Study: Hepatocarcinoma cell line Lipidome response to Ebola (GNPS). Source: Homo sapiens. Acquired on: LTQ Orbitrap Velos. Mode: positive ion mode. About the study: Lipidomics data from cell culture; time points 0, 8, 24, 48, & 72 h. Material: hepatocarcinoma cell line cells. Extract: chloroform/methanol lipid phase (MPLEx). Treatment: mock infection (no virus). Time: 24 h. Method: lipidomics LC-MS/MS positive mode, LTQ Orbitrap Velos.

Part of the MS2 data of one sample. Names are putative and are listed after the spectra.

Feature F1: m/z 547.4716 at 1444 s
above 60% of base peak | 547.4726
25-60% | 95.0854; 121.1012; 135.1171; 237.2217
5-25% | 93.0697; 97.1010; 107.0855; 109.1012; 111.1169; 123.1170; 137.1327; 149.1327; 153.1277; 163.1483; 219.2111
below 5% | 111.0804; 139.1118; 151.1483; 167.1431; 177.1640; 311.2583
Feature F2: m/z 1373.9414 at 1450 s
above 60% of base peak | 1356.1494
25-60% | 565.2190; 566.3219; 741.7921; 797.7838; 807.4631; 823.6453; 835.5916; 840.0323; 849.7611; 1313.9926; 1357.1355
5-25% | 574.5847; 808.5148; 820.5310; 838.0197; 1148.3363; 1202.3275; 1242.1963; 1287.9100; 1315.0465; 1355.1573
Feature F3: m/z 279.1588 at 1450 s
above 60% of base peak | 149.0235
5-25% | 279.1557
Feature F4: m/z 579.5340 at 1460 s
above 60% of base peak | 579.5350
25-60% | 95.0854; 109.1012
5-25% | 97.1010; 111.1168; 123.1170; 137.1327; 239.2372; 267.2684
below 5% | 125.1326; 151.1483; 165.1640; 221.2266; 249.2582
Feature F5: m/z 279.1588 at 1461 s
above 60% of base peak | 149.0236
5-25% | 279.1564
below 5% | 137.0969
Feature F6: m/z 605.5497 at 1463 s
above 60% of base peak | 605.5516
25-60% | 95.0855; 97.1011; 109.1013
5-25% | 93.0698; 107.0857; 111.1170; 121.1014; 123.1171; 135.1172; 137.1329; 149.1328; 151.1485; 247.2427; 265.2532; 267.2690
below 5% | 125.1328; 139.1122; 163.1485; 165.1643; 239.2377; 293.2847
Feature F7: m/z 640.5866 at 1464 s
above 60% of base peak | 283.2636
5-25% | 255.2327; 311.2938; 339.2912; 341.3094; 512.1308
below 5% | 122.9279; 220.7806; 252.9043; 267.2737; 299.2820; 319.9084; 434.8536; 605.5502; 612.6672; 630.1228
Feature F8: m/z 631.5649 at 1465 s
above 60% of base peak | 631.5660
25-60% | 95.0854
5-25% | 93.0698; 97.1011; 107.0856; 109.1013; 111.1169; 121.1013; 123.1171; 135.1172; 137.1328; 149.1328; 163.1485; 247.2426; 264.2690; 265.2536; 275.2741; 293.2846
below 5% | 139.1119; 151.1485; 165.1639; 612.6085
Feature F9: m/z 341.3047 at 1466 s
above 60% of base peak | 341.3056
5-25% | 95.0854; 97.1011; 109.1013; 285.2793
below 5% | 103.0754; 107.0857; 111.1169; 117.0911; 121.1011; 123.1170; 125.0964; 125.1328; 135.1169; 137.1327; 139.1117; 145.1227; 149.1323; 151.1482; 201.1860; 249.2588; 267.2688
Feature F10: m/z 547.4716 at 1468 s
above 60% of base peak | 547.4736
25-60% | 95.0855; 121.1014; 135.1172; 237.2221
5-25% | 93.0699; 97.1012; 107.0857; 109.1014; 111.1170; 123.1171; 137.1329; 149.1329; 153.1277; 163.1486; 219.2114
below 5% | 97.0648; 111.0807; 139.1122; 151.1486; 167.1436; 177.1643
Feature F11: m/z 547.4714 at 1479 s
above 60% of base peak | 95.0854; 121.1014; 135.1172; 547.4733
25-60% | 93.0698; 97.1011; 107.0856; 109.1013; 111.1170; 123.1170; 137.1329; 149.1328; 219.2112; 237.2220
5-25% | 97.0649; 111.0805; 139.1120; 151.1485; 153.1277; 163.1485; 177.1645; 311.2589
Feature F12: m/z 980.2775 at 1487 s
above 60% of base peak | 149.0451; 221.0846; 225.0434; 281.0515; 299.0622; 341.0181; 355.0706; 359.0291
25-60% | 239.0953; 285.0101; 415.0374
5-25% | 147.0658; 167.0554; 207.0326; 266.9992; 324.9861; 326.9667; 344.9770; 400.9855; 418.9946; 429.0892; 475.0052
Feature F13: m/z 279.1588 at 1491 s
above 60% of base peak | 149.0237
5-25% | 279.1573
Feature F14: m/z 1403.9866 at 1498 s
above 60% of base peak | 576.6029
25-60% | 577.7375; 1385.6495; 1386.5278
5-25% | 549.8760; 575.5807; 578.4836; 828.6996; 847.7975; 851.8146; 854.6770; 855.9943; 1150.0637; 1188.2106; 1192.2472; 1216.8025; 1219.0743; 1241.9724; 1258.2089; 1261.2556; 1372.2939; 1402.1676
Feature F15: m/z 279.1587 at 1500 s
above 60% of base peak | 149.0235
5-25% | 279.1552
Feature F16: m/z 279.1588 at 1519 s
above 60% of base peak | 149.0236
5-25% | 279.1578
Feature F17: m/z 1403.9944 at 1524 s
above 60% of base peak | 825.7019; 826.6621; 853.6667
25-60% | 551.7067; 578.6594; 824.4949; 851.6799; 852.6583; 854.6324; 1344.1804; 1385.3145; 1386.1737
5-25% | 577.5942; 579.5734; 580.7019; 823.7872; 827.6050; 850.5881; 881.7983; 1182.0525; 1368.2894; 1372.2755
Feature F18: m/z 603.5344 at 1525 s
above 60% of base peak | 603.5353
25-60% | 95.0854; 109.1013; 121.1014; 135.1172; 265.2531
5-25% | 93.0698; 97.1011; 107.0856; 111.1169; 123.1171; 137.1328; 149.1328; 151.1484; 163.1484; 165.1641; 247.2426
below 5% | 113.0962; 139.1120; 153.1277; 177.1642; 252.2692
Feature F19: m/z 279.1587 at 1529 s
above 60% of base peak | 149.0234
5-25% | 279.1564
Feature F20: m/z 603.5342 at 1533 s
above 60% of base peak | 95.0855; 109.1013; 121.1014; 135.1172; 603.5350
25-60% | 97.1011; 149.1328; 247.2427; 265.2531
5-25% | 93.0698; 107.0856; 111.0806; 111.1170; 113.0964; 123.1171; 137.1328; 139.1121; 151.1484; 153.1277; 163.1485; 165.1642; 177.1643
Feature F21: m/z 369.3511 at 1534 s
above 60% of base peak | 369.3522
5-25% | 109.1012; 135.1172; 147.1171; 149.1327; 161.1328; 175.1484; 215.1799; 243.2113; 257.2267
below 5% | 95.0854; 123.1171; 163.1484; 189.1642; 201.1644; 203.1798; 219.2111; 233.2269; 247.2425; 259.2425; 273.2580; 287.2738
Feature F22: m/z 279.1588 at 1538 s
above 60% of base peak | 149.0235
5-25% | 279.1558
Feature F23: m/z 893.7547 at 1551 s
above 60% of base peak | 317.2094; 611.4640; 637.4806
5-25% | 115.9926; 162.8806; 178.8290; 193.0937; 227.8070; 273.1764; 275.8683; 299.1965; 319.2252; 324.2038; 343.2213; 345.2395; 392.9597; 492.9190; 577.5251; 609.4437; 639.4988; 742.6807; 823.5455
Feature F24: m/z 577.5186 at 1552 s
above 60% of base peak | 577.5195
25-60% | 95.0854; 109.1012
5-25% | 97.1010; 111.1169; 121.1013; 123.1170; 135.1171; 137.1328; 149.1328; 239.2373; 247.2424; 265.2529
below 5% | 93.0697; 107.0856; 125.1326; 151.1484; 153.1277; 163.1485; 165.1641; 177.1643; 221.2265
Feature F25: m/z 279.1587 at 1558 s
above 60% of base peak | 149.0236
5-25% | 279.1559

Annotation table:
F1 (547.4716): Likely formula C35H64O5 ([M+H-H2O]+, ion C35H63O4+). Likely class: Glycerolipids.
Peak formulas, by exact mass: 547.4726 = C35H63O4+ (precursor) | 311.2583 = C19H35O3+ | 237.2217 = C16H29O+ | 219.2111 = C16H27+ | 177.1640 = C13H21+ | 167.1431 = C11H19O+ | 163.1483 = C12H19+ | 153.1277 = C10H17O+ | 151.1483 = C11H19+ | 149.1327 = C11H17+ | 139.1118 = C9H15O+ | 137.1327 = C10H17+ | 135.1171 = C10H15+ | 123.1170 = C9H15+ | 121.1012 = C9H13+ | 111.1169 = C8H15+ | 111.0804 = C7H11O+ | 109.1012 = C8H13+ | 107.0855 = C8H11+ | 97.1010 = C7H13+ | 95.0854 = C7H11+ | 93.0697 = C7H9+
F2 (1373.9414): Unassigned.
F3 (279.1588): Likely formula C16H22O4 ([M+H]+, ion C16H23O4+).
Peak formulas, by exact mass: 149.0235 = C8H5O3+
Structure candidates for C16H22O4 [M+H]+, most likely first: Dibutyl phthalate, CCCCOC(=O)c1ccccc1C(=O)OCCCC 0.46 | Diisobutyl phthalate, CC(C)COC(=O)c1ccccc1C(=O)OCC(C)C 0.07 | MEHP, CCCCC(CC)COC(=O)c1ccccc1C(=O)O 0.05 | Octyl hydrogen phthalate, CCCCCCCCOC(=O)c1ccccc1C(=O)O 0.05 | something else 0.37
F4 (579.5340): The ion is C37H71O4+.
Peak formulas, by exact mass: 579.5350 = C37H71O4+ (precursor) | 267.2684 = C18H35O+ | 249.2582 = C18H33+ | 239.2372 = C16H31O+ | 221.2266 = C16H29+ | 165.1640 = C12H21+ | 151.1483 = C11H19+ | 137.1327 = C10H17+ | 125.1326 = C9H17+ | 123.1170 = C9H15+ | 111.1168 = C8H15+ | 109.1012 = C8H13+ | 97.1010 = C7H13+ | 95.0854 = C7H11+
F5 (279.1588): Likely formula C16H22O4 ([M+H]+, ion C16H23O4+).
Peak formulas, by exact mass: 279.1564 = C16H23O4+ (precursor) | 149.0236 = C8H5O3+ | 137.0969 = C9H13O+
Structure candidates for C16H22O4 [M+H]+, most likely first: Dibutyl phthalate, CCCCOC(=O)c1ccccc1C(=O)OCCCC 0.30 | Diisobutyl phthalate, CC(C)COC(=O)c1ccccc1C(=O)OCC(C)C 0.08 | MEHP, CCCCC(CC)COC(=O)c1ccccc1C(=O)O 0.05 | Octyl hydrogen phthalate, CCCCCCCCOC(=O)c1ccccc1C(=O)O 0.05 | something else 0.52
F6 (605.5497): Likely formula C39H74O5 ([M+H-H2O]+, ion C39H73O4+).
Peak formulas, by exact mass: 605.5516 = C39H73O4+ (precursor) | 293.2847 = C20H37O+ | 267.2690 = C18H35O+ | 265.2532 = C18H33O+ | 247.2427 = C18H31+ | 239.2377 = C16H31O+ | 165.1643 = C12H21+ | 163.1485 = C12H19+ | 151.1485 = C11H19+ | 149.1328 = C11H17+ | 139.1122 = C9H15O+ | 137.1329 = C10H17+ | 135.1172 = C10H15+ | 125.1328 = C9H17+ | 123.1171 = C9H15+ | 121.1014 = C9H13+ | 111.1170 = C8H15+ | 109.1013 = C8H13+ | 107.0857 = C8H11+ | 97.1011 = C7H13+ | 95.0855 = C7H11+ | 93.0698 = C7H9+
F7 (640.5866): Ion formula probably C39H78NO5+.
Peak formulas, by exact mass: 605.5502 = C39H73O4+ | 311.2938 = C20H39O2+ | 283.2636 = C18H35O2+ | 255.2327 = C16H31O2+
F8 (631.5649): Ion formula probably C41H75O4+.
Peak formulas, by exact mass: 631.5660 = C41H75O4+ (precursor) | 293.2846 = C20H37O+ | 275.2741 = C20H35+ | 265.2536 = C18H33O+ | 247.2426 = C18H31+ | 165.1639 = C12H21+ | 163.1485 = C12H19+ | 151.1485 = C11H19+ | 149.1328 = C11H17+ | 139.1119 = C9H15O+ | 137.1328 = C10H17+ | 135.1172 = C10H15+ | 123.1171 = C9H15+ | 121.1013 = C9H13+ | 111.1169 = C8H15+ | 109.1013 = C8H13+ | 107.0856 = C8H11+ | 97.1011 = C7H13+ | 95.0854 = C7H11+ | 93.0698 = C7H9+
F9 (341.3047): The ion is C21H41O3+.
Peak formulas, by exact mass: 341.3056 = C21H41O3+ (precursor) | 285.2793 = C18H37O2+ | 267.2688 = C18H35O+ | 249.2588 = C18H33+ | 201.1860 = C12H25O2+ | 151.1482 = C11H19+ | 149.1323 = C11H17+ | 145.1227 = C8H17O2+ | 139.1117 = C9H15O+ | 137.1327 = C10H17+ | 135.1169 = C10H15+ | 125.1328 = C9H17+ | 125.0964 = C8H13O+ | 123.1170 = C9H15+ | 121.1011 = C9H13+ | 117.0911 = C6H13O2+ | 111.1169 = C8H15+ | 109.1013 = C8H13+ | 107.0857 = C8H11+ | 103.0754 = C5H11O2+ | 97.1011 = C7H13+ | 95.0854 = C7H11+
F10 (547.4716): Likely formula C35H64O5 ([M+H-H2O]+, ion C35H63O4+).
Peak formulas, by exact mass: 547.4736 = C35H63O4+ (precursor) | 237.2221 = C16H29O+ | 219.2114 = C16H27+ | 177.1643 = C13H21+ | 167.1436 = C11H19O+ | 163.1486 = C12H19+ | 153.1277 = C10H17O+ | 151.1486 = C11H19+ | 149.1329 = C11H17+ | 139.1122 = C9H15O+ | 137.1329 = C10H17+ | 135.1172 = C10H15+ | 123.1171 = C9H15+ | 121.1014 = C9H13+ | 111.1170 = C8H15+ | 111.0807 = C7H11O+ | 109.1014 = C8H13+ | 107.0857 = C8H11+ | 97.1012 = C7H13+ | 97.0648 = C6H9O+ | 95.0855 = C7H11+ | 93.0699 = C7H9+
F11 (547.4714): Likely formula C35H64O5 ([M+H-H2O]+, ion C35H63O4+). Likely class: Glycerolipids.
Peak formulas, by exact mass: 547.4733 = C35H63O4+ (precursor) | 311.2589 = C19H35O3+ | 237.2220 = C16H29O+ | 219.2112 = C16H27+ | 177.1645 = C13H21+ | 163.1485 = C12H19+ | 153.1277 = C10H17O+ | 151.1485 = C11H19+ | 149.1328 = C11H17+ | 139.1120 = C9H15O+ | 137.1329 = C10H17+ | 135.1172 = C10H15+ | 123.1170 = C9H15+ | 121.1014 = C9H13+ | 111.1170 = C8H15+ | 111.0805 = C7H11O+ | 109.1013 = C8H13+ | 107.0856 = C8H11+ | 97.1011 = C7H13+ | 97.0649 = C6H9O+ | 95.0854 = C7H11+ | 93.0698 = C7H9+
F12 (980.2775): No confident match or formula.
F13 (279.1588): Likely formula C16H22O4 ([M+H]+, ion C16H23O4+).
Peak formulas, by exact mass: 279.1573 = C16H23O4+ (precursor) | 149.0237 = C8H5O3+
Structure candidates for C16H22O4 [M+H]+, most likely first: Diisobutyl phthalate, CC(C)COC(=O)c1ccccc1C(=O)OCC(C)C 0.23 | Dibutyl phthalate, CCCCOC(=O)c1ccccc1C(=O)OCCCC 0.06 | Octyl hydrogen phthalate, CCCCCCCCOC(=O)c1ccccc1C(=O)O 0.05 | something else 0.66
F14 (1403.9866): No annotation.
F15 (279.1587): Likely formula C16H22O4 ([M+H]+, ion C16H23O4+). Likely class: Benzene and substituted derivatives.
Peak formulas, by exact mass: 149.0235 = C8H5O3+
Structure candidates for C16H22O4 [M+H]+, most likely first: Dibutyl phthalate, CCCCOC(=O)c1ccccc1C(=O)OCCCC 0.46 | Diisobutyl phthalate, CC(C)COC(=O)c1ccccc1C(=O)OCC(C)C 0.06 | Octyl hydrogen phthalate, CCCCCCCCOC(=O)c1ccccc1C(=O)O 0.05 | something else 0.43
F16 (279.1588): Likely formula C16H22O4 ([M+H]+, ion C16H23O4+).
Peak formulas, by exact mass: 279.1578 = C16H23O4+ (precursor) | 149.0236 = C8H5O3+
Structure candidates for C16H22O4 [M+H]+, most likely first: Dibutyl phthalate, CCCCOC(=O)c1ccccc1C(=O)OCCCC 0.29 | Diisobutyl phthalate, CC(C)COC(=O)c1ccccc1C(=O)OCC(C)C 0.08 | Octyl hydrogen phthalate, CCCCCCCCOC(=O)c1ccccc1C(=O)O 0.07 | something else 0.56
F17 (1403.9944): No confident match or formula.
F18 (603.5344): Likely formula C39H72O5 ([M+H-H2O]+, ion C39H71O4+).
Peak formulas, by exact mass: 603.5353 = C39H71O4+ (precursor) | 265.2531 = C18H33O+ | 247.2426 = C18H31+ | 177.1642 = C13H21+ | 165.1641 = C12H21+ | 163.1484 = C12H19+ | 153.1277 = C10H17O+ | 151.1484 = C11H19+ | 149.1328 = C11H17+ | 139.1120 = C9H15O+ | 137.1328 = C10H17+ | 135.1172 = C10H15+ | 123.1171 = C9H15+ | 121.1014 = C9H13+ | 113.0962 = C7H13O+ | 111.1169 = C8H15+ | 109.1013 = C8H13+ | 107.0856 = C8H11+ | 97.1011 = C7H13+ | 95.0854 = C7H11+ | 93.0698 = C7H9+
F19 (279.1587): Likely formula C16H22O4 ([M+H]+, ion C16H23O4+). Likely class: Benzene and substituted derivatives.
Peak formulas, by exact mass: 279.1564 = C16H23O4+ (precursor) | 149.0234 = C8H5O3+
Structure candidates for C16H22O4 [M+H]+, most likely first: Diisobutyl phthalate, CC(C)COC(=O)c1ccccc1C(=O)OCC(C)C 0.19 | Dibutyl phthalate, CCCCOC(=O)c1ccccc1C(=O)OCCCC 0.07 | Octyl hydrogen phthalate, CCCCCCCCOC(=O)c1ccccc1C(=O)O 0.06 | something else 0.68
F20 (603.5342): Likely formula C39H72O5 ([M+H-H2O]+, ion C39H71O4+).
Peak formulas, by exact mass: 603.5350 = C39H71O4+ (precursor) | 265.2531 = C18H33O+ | 247.2427 = C18H31+ | 177.1643 = C13H21+ | 165.1642 = C12H21+ | 163.1485 = C12H19+ | 153.1277 = C10H17O+ | 151.1484 = C11H19+ | 149.1328 = C11H17+ | 139.1121 = C9H15O+ | 137.1328 = C10H17+ | 135.1172 = C10H15+ | 123.1171 = C9H15+ | 121.1014 = C9H13+ | 113.0964 = C7H13O+ | 111.1170 = C8H15+ | 111.0806 = C7H11O+ | 109.1013 = C8H13+ | 107.0856 = C8H11+ | 97.1011 = C7H13+ | 95.0855 = C7H11+ | 93.0698 = C7H9+
F21 (369.3511): The ion is C27H45+. Likely class: Steroids and steroid derivatives.
Peak formulas, by exact mass: 369.3522 = C27H45+ (precursor) | 287.2738 = C21H35+ | 273.2580 = C20H33+ | 259.2425 = C19H31+ | 257.2267 = C19H29+ | 247.2425 = C18H31+ | 243.2113 = C18H27+ | 233.2269 = C17H29+ | 219.2111 = C16H27+ | 215.1799 = C16H23+ | 203.1798 = C15H23+ | 201.1644 = C15H21+ | 189.1642 = C14H21+ | 175.1484 = C13H19+ | 163.1484 = C12H19+ | 161.1328 = C12H17+ | 149.1327 = C11H17+ | 147.1171 = C11H15+ | 135.1172 = C10H15+ | 123.1171 = C9H15+ | 109.1012 = C8H13+ | 95.0854 = C7H11+
F22 (279.1588): Likely formula C16H22O4 ([M+H]+, ion C16H23O4+). Likely class: Benzene and substituted derivatives.
Peak formulas, by exact mass: 149.0235 = C8H5O3+
Structure candidates for C16H22O4 [M+H]+, most likely first: Dibutyl phthalate, CCCCOC(=O)c1ccccc1C(=O)OCCCC 0.29 | Diisobutyl phthalate, CC(C)COC(=O)c1ccccc1C(=O)OCC(C)C 0.08 | Octyl hydrogen phthalate, CCCCCCCCOC(=O)c1ccccc1C(=O)O 0.07 | MEHP, CCCCC(CC)COC(=O)c1ccccc1C(=O)O 0.07 | something else 0.49
F23 (893.7547): The ion is C53H101N2O8+. Another ion of the same compound would help confirm this.
Peak formulas, by exact mass: 637.4806 = C36H65N2O7+ | 611.4640 = C34H63N2O7+ | 345.2395 = C17H33N2O5+ | 324.2038 = C17H28N2O4+• | 299.1965 = C15H27N2O4+
F24 (577.5186): The ion is C37H69O4+.
Peak formulas, by exact mass: 577.5195 = C37H69O4+ (precursor) | 265.2529 = C18H33O+ | 247.2424 = C18H31+ | 239.2373 = C16H31O+ | 221.2265 = C16H29+ | 177.1643 = C13H21+ | 165.1641 = C12H21+ | 163.1485 = C12H19+ | 153.1277 = C10H17O+ | 151.1484 = C11H19+ | 149.1328 = C11H17+ | 137.1328 = C10H17+ | 135.1171 = C10H15+ | 125.1326 = C9H17+ | 123.1170 = C9H15+ | 121.1013 = C9H13+ | 111.1169 = C8H15+ | 109.1012 = C8H13+ | 107.0856 = C8H11+ | 97.1010 = C7H13+ | 95.0854 = C7H11+ | 93.0697 = C7H9+
F25 (279.1587): Likely formula C16H22O4 ([M+H]+, ion C16H23O4+). Likely class: Benzene and substituted derivatives.
Peak formulas, by exact mass: 149.0236 = C8H5O3+
Structure candidates for C16H22O4 [M+H]+, most likely first: Dibutyl phthalate, CCCCOC(=O)c1ccccc1C(=O)OCCCC 0.46 | Diisobutyl phthalate, CC(C)COC(=O)c1ccccc1C(=O)OCC(C)C 0.06 | Octyl hydrogen phthalate, CCCCCCCCOC(=O)c1ccccc1C(=O)O 0.05 | something else 0.43
